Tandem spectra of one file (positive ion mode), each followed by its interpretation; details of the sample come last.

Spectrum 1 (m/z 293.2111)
275.200 <803>[C18H27O2+]  173.132 <167>  163.112 <229>[C11H15O+]  159.117 <280>[C12H15+]  151.111 <186>[C10H15O+]  149.096 <469>[C10H13O+]  147.117 <390>  145.101 <371>  137.096 <198>[C9H13O+]  135.117 <228>  135.080 <198>[C9H11O+]  133.101 <603>  131.085 <257>[C10H11+]  125.096 <428>[C8H13O+]  123.081 <229>[C8H11O+]  121.101 <434>  119.086 <569>[C9H11+]  117.070 <158>[C9H9+]  109.101 <397>[C8H13+]  109.065 <291>[C7H9O+]  107.086 <970>[C8H11+]  107.049 <200>[C7H7O+]  105.070 <594>[C8H9+]  97.102 <520>[C7H13+]  97.065 <300>[C6H9O+]  95.086 <585>[C7H11+]  95.049 <308>[C6H7O+]  93.070 <593>[C7H9+]  91.055 <390>[C7H7+]  83.086 <372>[C6H11+]  83.050 <176>[C5H7O+]  81.070 <999>[C6H9+]  79.055 <409>[C6H7+]  69.070 <394>[C5H9+]  67.055 <637>[C5H7+]  55.055 <373>[C4H7+]
Annotation: C18H30O4, seen as [M+H-H2O]+: FA 18:3;O2. Only the carbons, unsaturation and extra oxygens of the chain are known. (fatty acid). RT 202 s.

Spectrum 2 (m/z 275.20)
275.200 <977>[C18H27O2+ (precursor)]  257.189 <98>  226.893 <220>  208.882 <98>  173.132 <85>[C13H17+]  171.116 <129>[C13H15+]  161.132 <139>[C12H17+]  159.117 <280>[C12H15+]  149.097 <119>[C10H13O+]  147.117 <999>  145.101 <295>  135.080 <86>[C9H11O+]  133.101 <914>  131.085 <266>[C10H11+]  123.117 <88>  123.081 <94>[C8H11O+]  121.101 <90>  121.065 <100>[C8H9O+]  119.086 <935>[C9H11+]  117.070 <100>[C9H9+]  109.101 <134>[C8H13+]  109.065 <246>[C7H9O+]  107.086 <466>[C8H11+]  107.049 <91>[C7H7O+]  105.070 <825>[C8H9+]  95.086 <329>[C7H11+]  93.070 <415>[C7H9+]  91.055 <359>[C7H7+]  83.086 <237>[C6H11+]  81.070 <473>[C6H9+]  79.055 <288>[C6H7+]  71.050 <61>  69.070 <131>[C5H9+]  67.055 <304>[C5H7+]  61.947 <59>  55.055 <143>[C4H7+]
Annotation: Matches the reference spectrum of FA 18:4;O: C18H28O3, ion [M+H-H2O]+. Belongs to fatty acid. RT 216 s.

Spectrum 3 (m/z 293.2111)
275.200 <859>[C18H27O2+]  247.206 <229>  205.158 <183>  163.111 <227>[C11H15O+]  159.117 <281>[C12H15+]  149.096 <314>[C10H13O+]  147.117 <393>  145.101 <288>  137.096 <258>[C9H13O+]  135.117 <230>  135.080 <200>[C9H11O+]  133.101 <541>  131.086 <371>[C10H11+]  123.080 <281>[C8H11O+]  121.101 <391>  119.086 <619>[C9H11+]  117.070 <193>[C9H9+]  111.081 <188>[C7H11O+]  109.101 <287>[C8H13+]  109.065 <434>[C7H9O+]  107.086 <563>[C8H11+]  105.070 <580>[C8H9+]  97.101 <183>[C7H13+]  97.065 <266>[C6H9O+]  95.086 <724>[C7H11+]  95.049 <488>[C6H7O+]  93.070 <666>[C7H9+]  91.055 <413>[C7H7+]  83.086 <296>[C6H11+]  81.070 <999>[C6H9+]  79.055 <383>[C6H7+]  71.050 <347>[C4H7O+]  69.070 <396>[C5H9+]  67.055 <625>[C5H7+]  57.034 <256>[C3H5O+]  55.055 <211>[C4H7+]
Annotation: C18H30O4, seen as [M+H-H2O]+: FA 18:3;O2. Class: fatty acid. RT 205 s.

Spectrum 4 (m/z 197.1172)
197.117 <459>[C11H17O3+ (precursor)]  180.110 <72>  179.107 <999>[C11H15O2+]  179.073 <34>  174.984 <24>  162.100 <25>  161.096 <318>[C11H13O+]  151.112 <56>[C10H15O+]  137.096 <40>[C9H13O+]  137.059 <27>[C8H9O2+]  136.120 <41>  135.117 <526>  134.104 <25>  133.101 <374>  121.065 <48>[C8H9O+]  119.086 <39>[C9H11+]  114.091 <36>  109.101 <33>[C8H13+]  109.065 <25>[C7H9O+]  108.089 <20>  107.086 <390>[C8H11+]  105.070 <35>[C8H9+]  95.049 <33>[C6H7O+]  93.070 <108>[C7H9+]  91.054 <26>[C7H7+]
Annotation: [M+H]+, C11H16O3, CC1(C)CC(O)CC2(C)OC(=O)C=C12, Loliolide [level 2]. Compound class: Organoheterocyclic compounds > Benzofurans. RT 141 s.

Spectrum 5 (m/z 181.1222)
181.122 <999>[C11H17O2+ (precursor)]  164.115 <19>  163.112 <255>[C11H15O+]  153.127 <22>[C10H17O+]  145.101 <72>  139.075 <60>[C8H11O2+]  137.132 <14>[C10H17+]  136.120 <19>  135.117 <318>  125.060 <25>[C7H9O2+]  123.081 <23>[C8H11O+]  121.101 <97>  119.085 <11>[C9H11+]  109.101 <17>[C8H13+]  107.086 <141>[C8H11+]  95.086 <87>[C7H11+]  93.070 <43>[C7H9+]  81.070 <31>[C6H9+]  79.054 <14>  69.070 <11>[C5H9+]  59.050 <12>[C3H7O+]
Annotation: Neutral formula C11H16O2 ([M+H]+); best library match Dihydroactinidiolide, SMILES CC1(C)CCCC2(C)OC(=O)C=C12. Class: Organoheterocyclic compounds > Benzofurans. RT 225 s.

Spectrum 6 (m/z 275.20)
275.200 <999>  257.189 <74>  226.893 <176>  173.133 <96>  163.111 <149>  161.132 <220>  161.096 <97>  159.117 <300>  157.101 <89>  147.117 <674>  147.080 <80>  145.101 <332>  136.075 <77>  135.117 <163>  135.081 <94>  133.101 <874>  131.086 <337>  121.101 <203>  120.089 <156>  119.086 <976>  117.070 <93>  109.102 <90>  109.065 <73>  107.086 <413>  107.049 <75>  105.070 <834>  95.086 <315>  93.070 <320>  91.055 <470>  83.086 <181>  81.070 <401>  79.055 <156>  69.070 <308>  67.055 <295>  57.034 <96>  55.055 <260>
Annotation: Not annotated. RT 221 s.

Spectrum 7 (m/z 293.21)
293.211 <355>[C18H29O3+ (precursor)]  275.200 <383>[C18H27O2+]  163.111 <185>[C11H15O+]  159.116 <218>[C12H15+]  151.111 <426>[C10H15O+]  149.096 <293>[C10H13O+]  147.117 <289>  145.101 <281>  137.096 <216>[C9H13O+]  135.117 <269>  135.081 <180>[C9H11O+]  133.101 <427>  131.085 <196>[C10H11+]  125.096 <221>[C8H13O+]  123.080 <162>[C8H11O+]  123.042 <228>  121.101 <483>  119.085 <398>[C9H11+]  109.102 <404>[C8H13+]  109.065 <161>[C7H9O+]  107.086 <999>[C8H11+]  107.049 <207>[C7H7O+]  105.070 <319>[C8H9+]  97.101 <230>[C7H13+]  97.065 <312>[C6H9O+]  95.086 <550>[C7H11+]  95.050 <415>[C6H7O+]  93.070 <682>[C7H9+]  91.054 <256>[C7H7+]  83.086 <235>[C6H11+]  81.070 <651>[C6H9+]  79.055 <423>[C6H7+]  69.070 <389>[C5H9+]  67.055 <495>[C5H7+]  57.034 <169>[C3H5O+]  55.055 <200>[C4H7+]
Annotation: FA 18:3;O2, C18H30O4, [M+H-H2O]+ (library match). (fatty acid). RT 235 s.

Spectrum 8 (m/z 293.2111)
276.202 <263>  275.200 <532>[C18H27O2+]  163.112 <194>[C11H15O+]  159.116 <230>[C12H15+]  151.112 <214>[C10H15O+]  149.096 <370>[C10H13O+]  147.116 <330>  145.101 <225>  137.096 <172>[C9H13O+]  135.116 <225>  135.081 <150>[C9H11O+]  133.101 <527>  131.085 <245>[C10H11+]  125.096 <328>[C8H13O+]  123.080 <218>[C8H11O+]  121.101 <409>  119.086 <436>[C9H11+]  109.101 <412>[C8H13+]  109.065 <300>[C7H9O+]  107.086 <967>[C8H11+]  107.049 <142>[C7H7O+]  105.070 <515>[C8H9+]  97.101 <538>[C7H13+]  97.065 <233>[C6H9O+]  95.086 <552>[C7H11+]  95.049 <306>[C6H7O+]  93.070 <625>[C7H9+]  91.054 <435>[C7H7+]  83.086 <427>[C6H11+]  83.050 <162>[C5H7O+]  81.070 <999>[C6H9+]  79.055 <423>[C6H7+]  69.070 <435>[C5H9+]  67.055 <674>[C5H7+]  55.055 <439>[C4H7+]  55.019 <153>[C3H3O+]
Annotation: FA 18:3;O2, C18H30O4, [M+H-H2O]+ (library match). Belongs to fatty acid. RT 201 s.

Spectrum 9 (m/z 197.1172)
197.117 <445>[C11H17O3+ (precursor)]  180.110 <84>  179.107 <999>[C11H15O2+]  162.099 <23>  161.096 <300>[C11H13O+]  151.112 <48>[C10H15O+]  137.096 <35>[C9H13O+]  136.121 <41>  135.117 <526>  134.105 <22>  133.101 <370>  123.044 <26>[C7H7O2+]  121.065 <41>[C8H9O+]  119.086 <34>[C9H11+]  109.101 <29>[C8H13+]  109.065 <20>[C7H9O+]  108.089 <21>  107.086 <379>[C8H11+]  105.070 <42>[C8H9+]  95.050 <24>[C6H7O+]  93.070 <125>[C7H9+]  91.055 <20>[C7H7+]
Annotation: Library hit: Loliolide; C11H16O3; [M+H]+; CC1(C)CC(O)CC2(C)OC(=O)C=C12. Compound class: Organoheterocyclic compounds / Benzofurans. RT 138 s.

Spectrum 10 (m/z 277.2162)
277.216 <434>[C18H29O2+ (precursor)]  180.078 <84>  173.133 <93>  161.132 <123>[C12H17+]  159.117 <86>[C12H15+]  151.112 <230>[C10H15O+]  149.132 <506>[C11H17+]  147.117 <113>  145.101 <245>  135.117 <389>  135.081 <94>  133.101 <270>  125.096 <97>  121.101 <650>  119.086 <318>[C9H11+]  109.101 <286>[C8H13+]  109.065 <140>[C7H9O+]  107.086 <748>[C8H11+]  105.070 <357>[C8H9+]  99.080 <89>[C6H11O+]  99.044 <114>  97.102 <100>[C7H13+]  97.065 <98>[C6H9O+]  95.086 <872>[C7H11+]  95.050 <100>[C6H7O+]  93.070 <999>[C7H9+]  91.055 <279>[C7H7+]  83.086 <214>[C6H11+]  83.050 <116>[C5H7O+]  81.070 <572>[C6H9+]  79.055 <310>[C6H7+]  69.070 <283>[C5H9+]  67.055 <509>[C5H7+]  57.070 <91>[C4H9+]  57.034 <94>  55.055 <91>[C4H7+]
Annotation: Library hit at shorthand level: FA 18:3;O | C18H30O3 | [M+H-H2O]+. Only the carbons, unsaturation and extra oxygens of the chain are known. Compound class: fatty acid. RT 219 s.

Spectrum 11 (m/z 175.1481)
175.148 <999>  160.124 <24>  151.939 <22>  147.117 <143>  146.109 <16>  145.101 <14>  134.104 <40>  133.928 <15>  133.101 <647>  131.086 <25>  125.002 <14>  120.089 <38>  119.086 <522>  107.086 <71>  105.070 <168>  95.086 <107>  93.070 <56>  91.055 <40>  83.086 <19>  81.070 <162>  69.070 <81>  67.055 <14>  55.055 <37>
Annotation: No annotation. RT 205 s.

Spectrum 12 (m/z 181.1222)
181.122 <999>[C11H17O2+ (precursor)]  174.984 <8>  164.115 <24>  163.112 <248>[C11H15O+]  153.127 <21>[C10H17O+]  145.101 <67>  139.075 <65>[C8H11O2+]  137.132 <15>[C10H17+]  136.120 <24>  135.117 <332>  125.060 <25>[C7H9O2+]  123.081 <27>[C8H11O+]  122.105 <7>  121.101 <89>  121.065 <13>[C8H9O+]  119.086 <16>[C9H11+]  116.972 <17>  109.101 <13>[C8H13+]  107.086 <132>[C8H11+]  95.086 <85>[C7H11+]  93.070 <41>[C7H9+]  81.070 <29>[C6H9+]  79.055 <12>[C6H7+]  69.070 <9>[C5H9+]  59.050 <16>[C3H7O+]  57.071 <8>[C4H9+]
Annotation: [M+H]+ of Dihydroactinidiolide (C11H16O2); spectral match. CC1(C)CCCC2(C)OC(=O)C=C12. (Organoheterocyclic compounds / Benzofurans). RT 221 s.

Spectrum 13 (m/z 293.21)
293.211 <152>[C18H29O3+ (precursor)]  275.200 <342>  219.175 <64>  185.131 <74>  180.078 <114>  163.111 <123>[C11H15O+]  161.132 <106>  159.116 <109>[C12H15+]  149.096 <193>[C10H13O+]  147.117 <177>  145.101 <172>  135.117 <142>  133.101 <301>  131.086 <107>[C10H11+]  125.096 <186>[C8H13O+]  123.080 <91>[C8H11O+]  121.101 <158>  119.085 <234>[C9H11+]  109.101 <159>[C8H13+]  109.065 <125>[C7H9O+]  107.086 <999>[C8H11+]  105.070 <252>[C8H9+]  97.102 <180>[C7H13+]  97.065 <80>[C6H9O+]  95.086 <226>[C7H11+]  95.049 <252>[C6H7O+]  93.070 <237>[C7H9+]  91.055 <148>[C7H7+]  83.086 <178>[C6H11+]  83.049 <42>[C5H7O+]  81.070 <256>[C6H9+]  79.055 <212>[C6H7+]  69.070 <96>[C5H9+]  67.055 <197>[C5H7+]  57.034 <107>[C3H5O+]  55.055 <240>[C4H7+]
Annotation: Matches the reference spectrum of FA 18:3;O2: C18H30O4, ion [M+H-H2O]+. Class: fatty acid. RT 232 s.

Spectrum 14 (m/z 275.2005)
275.199 <999>[C18H27O2+ (precursor)]  257.190 <121>[C18H25O+]  226.893 <126>  208.883 <135>  183.117 <57>  180.890 <60>  173.132 <119>[C13H17+]  161.132 <252>[C12H17+]  161.096 <90>  159.117 <97>[C12H15+]  149.096 <81>[C10H13O+]  147.117 <971>  145.101 <288>  139.111 <52>  135.080 <99>[C9H11O+]  133.101 <834>  131.085 <303>[C10H11+]  123.042 <274>  121.101 <219>  119.086 <690>[C9H11+]  117.070 <64>[C9H9+]  109.101 <123>[C8H13+]  107.086 <355>[C8H11+]  107.050 <59>[C7H7O+]  105.070 <569>[C8H9+]  97.065 <122>[C6H9O+]  95.086 <343>[C7H11+]  93.070 <242>[C7H9+]  91.055 <436>[C7H7+]  83.086 <72>[C6H11+]  81.070 <348>[C6H9+]  79.055 <262>[C6H7+]  71.050 <55>  69.070 <236>[C5H9+]  67.055 <269>[C5H7+]  55.055 <228>[C4H7+]
Annotation: Lipid FA 18:4;O (C18H28O3, [M+H-H2O]+), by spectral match. Class: fatty acid. RT 213 s.

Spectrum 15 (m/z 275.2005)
275.200 <999>[C18H27O2+ (precursor)]  257.189 <79>  239.178 <57>  226.894 <164>  208.883 <80>  197.134 <54>  173.132 <147>[C13H17+]  163.112 <192>[C11H15O+]  161.132 <250>[C12H17+]  159.117 <301>[C12H15+]  149.096 <151>[C10H13O+]  147.117 <889>  147.080 <72>  145.101 <299>  143.086 <61>[C11H11+]  135.117 <84>  133.101 <945>  131.085 <299>[C10H11+]  123.081 <52>[C8H11O+]  121.101 <160>  120.089 <53>  119.086 <819>[C9H11+]  117.070 <164>[C9H9+]  109.102 <86>[C8H13+]  109.065 <67>[C7H9O+]  107.086 <287>[C8H11+]  105.070 <863>[C8H9+]  95.086 <397>[C7H11+]  93.070 <298>[C7H9+]  91.055 <421>[C7H7+]  83.086 <171>[C6H11+]  81.070 <359>[C6H9+]  79.055 <245>[C6H7+]  69.070 <228>[C5H9+]  67.055 <270>[C5H7+]  55.055 <198>[C4H7+]
Annotation: Lipid FA 18:4;O (C18H28O3, [M+H-H2O]+), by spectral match. Class: fatty acid. RT 226 s.

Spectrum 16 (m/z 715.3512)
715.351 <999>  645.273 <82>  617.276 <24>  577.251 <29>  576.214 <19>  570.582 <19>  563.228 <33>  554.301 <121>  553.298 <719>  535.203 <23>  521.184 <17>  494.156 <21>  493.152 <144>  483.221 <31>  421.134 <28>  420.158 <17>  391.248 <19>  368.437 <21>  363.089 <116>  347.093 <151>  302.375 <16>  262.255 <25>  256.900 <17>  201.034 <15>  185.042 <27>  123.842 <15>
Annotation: Unassigned. RT 243 s.

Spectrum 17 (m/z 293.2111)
293.210 <82>[C18H29O3+ (precursor)]  276.203 <143>  275.201 <246>[C18H27O2+]  173.133 <93>  163.112 <111>[C11H15O+]  159.117 <129>[C12H15+]  151.112 <160>[C10H15O+]  149.096 <160>[C10H13O+]  147.117 <209>  145.101 <135>  135.117 <107>  135.080 <81>[C9H11O+]  133.101 <256>  131.085 <126>[C10H11+]  125.096 <172>[C8H13O+]  121.101 <176>  119.086 <283>[C9H11+]  111.081 <79>[C7H11O+]  109.101 <187>[C8H13+]  109.065 <174>[C7H9O+]  108.089 <137>  107.086 <999>[C8H11+]  105.070 <293>[C8H9+]  97.101 <230>[C7H13+]  95.086 <261>[C7H11+]  95.049 <166>[C6H7O+]  93.070 <328>[C7H9+]  91.055 <205>[C7H7+]  83.086 <224>[C6H11+]  83.050 <81>[C5H7O+]  81.070 <338>[C6H9+]  79.055 <252>[C6H7+]  69.070 <190>[C5H9+]  67.055 <280>[C5H7+]  57.034 <111>[C3H5O+]  55.055 <149>[C4H7+]
Annotation: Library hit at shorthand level: FA 18:3;O2 | C18H30O4 | [M+H-H2O]+. Belongs to fatty acid. RT 239 s.

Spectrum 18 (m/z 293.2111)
293.210 <109>[C18H29O3+ (precursor)]  275.200 <416>[C18H27O2+]  173.132 <79>  163.112 <68>[C11H15O+]  159.117 <123>[C12H15+]  151.112 <159>[C10H15O+]  149.096 <195>[C10H13O+]  147.117 <237>  145.101 <188>  137.096 <74>[C9H13O+]  135.116 <94>  135.080 <113>[C9H11O+]  133.101 <268>  131.085 <156>[C10H11+]  125.096 <166>[C8H13O+]  123.081 <69>[C8H11O+]  121.101 <186>  119.085 <235>[C9H11+]  117.070 <72>[C9H9+]  109.101 <155>[C8H13+]  109.065 <152>[C7H9O+]  107.086 <999>[C8H11+]  105.070 <270>[C8H9+]  97.101 <193>[C7H13+]  97.065 <88>[C6H9O+]  95.086 <284>[C7H11+]  95.049 <150>[C6H7O+]  93.070 <284>[C7H9+]  91.055 <172>[C7H7+]  83.086 <173>[C6H11+]  81.070 <352>[C6H9+]  79.055 <219>[C6H7+]  69.070 <171>[C5H9+]  67.055 <238>[C5H7+]  57.034 <92>[C3H5O+]  55.055 <170>[C4H7+]
Annotation: Lipid FA 18:3;O2 (C18H30O4, [M+H-H2O]+), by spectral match. (fatty acid). RT 238 s.

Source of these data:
Organism or sample type: Euphorbiaceae
Instrument: Q-Exactive Plus
Preparation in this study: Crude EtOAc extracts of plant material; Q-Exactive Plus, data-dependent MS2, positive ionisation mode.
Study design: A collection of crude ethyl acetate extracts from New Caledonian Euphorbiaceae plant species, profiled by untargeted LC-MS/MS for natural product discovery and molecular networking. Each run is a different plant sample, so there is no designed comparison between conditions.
Material: plant crude extract
Extract: ethyl acetate
Method: Q-Exactive Plus, ddMS2, positive mode
Setting: New Caledonia
Study: New Caledonian Euphorbiaceae part1
